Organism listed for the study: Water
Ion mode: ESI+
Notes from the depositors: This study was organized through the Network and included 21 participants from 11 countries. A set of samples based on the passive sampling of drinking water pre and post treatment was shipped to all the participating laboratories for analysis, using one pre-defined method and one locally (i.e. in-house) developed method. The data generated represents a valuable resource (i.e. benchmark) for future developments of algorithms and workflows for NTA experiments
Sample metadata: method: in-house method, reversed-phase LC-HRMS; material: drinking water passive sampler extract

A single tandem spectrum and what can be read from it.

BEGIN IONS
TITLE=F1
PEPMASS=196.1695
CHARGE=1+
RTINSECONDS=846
158.155 71
158.003 45
106.992 55
91.055 89 C7H7+
83.086 91 C6H11+
78.107 50
69.070 100 C5H9+
67.055 60 C5H7+
55.055 38
END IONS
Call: Ion formula C12H22NO+; adduct and structure open.
